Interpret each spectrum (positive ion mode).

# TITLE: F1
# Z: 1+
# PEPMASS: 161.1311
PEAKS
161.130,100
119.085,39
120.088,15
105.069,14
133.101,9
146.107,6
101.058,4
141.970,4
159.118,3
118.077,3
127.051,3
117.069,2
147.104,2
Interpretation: Peaks explained: 133.101 C10H13+, 119.085 C9H11+, 117.069 C9H9+, 105.069 C8H9+. Ion formula C12H17+; adduct and structure open. Possibly formed in the source. (p = 0.98). Retention 12.2 min. Energy setting: 10.

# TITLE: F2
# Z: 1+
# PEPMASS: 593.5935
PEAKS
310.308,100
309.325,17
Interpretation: Ion C38H77N2O2+, likely [M+H]+ of C38H76N2O2; structure open. (p = 0.95). Retention 14.2 min. Energy setting: 45.
Chance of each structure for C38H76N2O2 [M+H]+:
- 56% CCCCCCCCCCCCCCCCCC(=O)NCCNC(=O)CCCCCCCCCCCCCCCCC
- 4% N-(2-aminoethyl)-N-octadecanoyloctadecanamide, CCCCCCCCCCCCCCCCCC(=O)N(CCN)C(=O)CCCCCCCCCCCCCCCCC
- 40% something else

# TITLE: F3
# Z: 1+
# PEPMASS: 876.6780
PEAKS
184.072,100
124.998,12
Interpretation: Lipid: PC O-44:6 (C52H94NO7P, [M+H]+). Sum composition; the individual chains are not resolved. Retention 11.6 min. Energy setting: 68.

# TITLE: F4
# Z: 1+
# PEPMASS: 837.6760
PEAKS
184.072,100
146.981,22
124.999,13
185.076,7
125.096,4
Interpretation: Ion formula C47H95N2NaO6P+; adduct and structure open. Another ion of the same compound would help confirm this. (p = 0.98). Retention 13.2 min. Energy setting: 65.

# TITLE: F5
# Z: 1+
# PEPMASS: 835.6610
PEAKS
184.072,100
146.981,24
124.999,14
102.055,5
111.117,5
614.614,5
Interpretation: Ion formula C47H93N2NaO6P+; adduct and structure open. Likely class: Sphingolipids. Another ion of the same compound would help confirm this. (p = 0.98). Retention 12.3 min. Energy setting: 64.

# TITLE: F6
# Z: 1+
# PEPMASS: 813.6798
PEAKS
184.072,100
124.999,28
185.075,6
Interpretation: Fragment formulas: 184.072 C5H15NO4P+, 124.999 C2H6O4P+. [M+H]+ of SM 42:2;O2, C47H93N2O6P. (p = 0.95). Retention 16.8 min. Energy setting: 63.

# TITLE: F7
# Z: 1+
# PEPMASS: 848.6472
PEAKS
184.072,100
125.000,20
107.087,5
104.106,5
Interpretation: Assigned ions: 184.072 C5H15NO4P+, 125.000 C2H6O4P+, 104.106 C5H14NO+. Lipid: PC O-42:6 (C50H90NO7P, [M+H]+). Retention 11.7 min. Energy setting: 65.

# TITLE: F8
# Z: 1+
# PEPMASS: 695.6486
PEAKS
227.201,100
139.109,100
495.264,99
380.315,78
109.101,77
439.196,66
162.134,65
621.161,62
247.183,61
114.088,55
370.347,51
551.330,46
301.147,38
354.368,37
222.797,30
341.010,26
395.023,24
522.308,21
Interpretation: No annotation. Retention 13.7 min. Energy setting: 53.

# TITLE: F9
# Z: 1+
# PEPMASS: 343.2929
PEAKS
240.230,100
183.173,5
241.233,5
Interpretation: Peaks explained: 240.230 C15H30NO+, 183.173 C12H23O+. Ion formula C19H39N2O3+; adduct and structure open. Likely class: Carboxylic acids and derivatives. (p = 1.00). Retention 16.9 min. Energy setting: 25.

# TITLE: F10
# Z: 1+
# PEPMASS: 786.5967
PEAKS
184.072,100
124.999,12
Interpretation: Ion formula C44H85NO8P+; adduct and structure open. Likely class: Glycerophospholipids. (p = 1.00). Retention 11.7 min. Energy setting: 60.

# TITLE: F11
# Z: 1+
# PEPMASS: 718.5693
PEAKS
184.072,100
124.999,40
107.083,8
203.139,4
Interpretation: Peaks explained: 184.072 C5H15NO4P+, 124.999 C2H6O4P+. Level 3: PC O-32:1 | C40H80NO7P | [M+H]+. Sum composition; the individual chains are not resolved. Retention 11.7 min. Energy setting: 55.

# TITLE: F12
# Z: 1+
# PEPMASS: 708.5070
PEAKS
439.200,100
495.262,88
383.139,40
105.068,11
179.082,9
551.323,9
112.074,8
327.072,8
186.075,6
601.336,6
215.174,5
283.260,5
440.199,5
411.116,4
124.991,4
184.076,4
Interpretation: No confident match or formula. Retention 14.4 min. Energy setting: 54.

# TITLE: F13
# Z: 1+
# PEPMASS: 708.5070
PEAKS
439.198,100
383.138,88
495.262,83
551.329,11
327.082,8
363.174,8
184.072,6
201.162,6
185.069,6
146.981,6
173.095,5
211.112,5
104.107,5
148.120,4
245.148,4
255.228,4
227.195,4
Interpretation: Not annotated. Retention 13.6 min. Energy setting: 54.

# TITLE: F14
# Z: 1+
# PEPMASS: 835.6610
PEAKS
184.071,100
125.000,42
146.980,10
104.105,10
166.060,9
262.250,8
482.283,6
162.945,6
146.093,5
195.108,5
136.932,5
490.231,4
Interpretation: Ion formula C47H93N2NaO6P+; adduct and structure open. Likely class: Sphingolipids. Another ion of the same compound would help confirm this. (p = 0.98). Retention 13.1 min. Energy setting: 64.

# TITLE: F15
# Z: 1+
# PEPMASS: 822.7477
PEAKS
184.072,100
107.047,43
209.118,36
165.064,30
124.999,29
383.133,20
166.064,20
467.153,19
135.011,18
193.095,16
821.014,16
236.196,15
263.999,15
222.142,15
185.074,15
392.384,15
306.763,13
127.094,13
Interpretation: Unknown. Retention 14.5 min. Energy setting: 63.

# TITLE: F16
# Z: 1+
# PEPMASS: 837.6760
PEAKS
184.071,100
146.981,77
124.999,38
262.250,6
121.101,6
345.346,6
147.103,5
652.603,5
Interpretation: Ion formula C47H95N2NaO6P+; adduct and structure open. Another ion of the same compound would help confirm this. (p = 0.98). Retention 12.3 min. Energy setting: 65.

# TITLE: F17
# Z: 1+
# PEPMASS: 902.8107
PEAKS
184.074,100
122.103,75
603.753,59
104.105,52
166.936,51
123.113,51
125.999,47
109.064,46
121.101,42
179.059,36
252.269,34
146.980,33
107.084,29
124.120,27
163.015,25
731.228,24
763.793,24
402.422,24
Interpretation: No annotation. Retention 13.5 min. Energy setting: 70.

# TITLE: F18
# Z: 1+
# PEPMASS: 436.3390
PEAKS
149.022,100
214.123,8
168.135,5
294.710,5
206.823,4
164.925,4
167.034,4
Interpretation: Peaks explained: 167.034 C8H7O4+, 149.022 C8H5O3+. Ion formula C26H46NO4+; adduct and structure open. Likely class: Benzene and substituted derivatives. (p = 0.91). Retention 15.4 min. Energy setting: 32.

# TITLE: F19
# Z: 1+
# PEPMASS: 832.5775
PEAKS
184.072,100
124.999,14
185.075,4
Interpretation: Ion C48H83NO8P+, likely [M+H]+ of C48H82NO8P; structure open. Likely class: Glycerophospholipids. (p = 0.97). Retention 11.7 min. Energy setting: 64.

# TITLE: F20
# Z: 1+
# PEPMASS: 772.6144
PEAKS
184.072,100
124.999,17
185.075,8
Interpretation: [M+H]+ of PC O-36:2, C44H86NO7P (rule-based lipid annotation). Only the total of carbons and double bonds is known. Retention 11.6 min. Energy setting: 59.

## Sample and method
Organism or sample type: Homo sapiens
MS platform: Agilent 6550 QTOF
Material: follicular fluid
Method: RPLC positive mode
Sample metadata: sample source: Follicular fluid; fertility status: Control
Dataset: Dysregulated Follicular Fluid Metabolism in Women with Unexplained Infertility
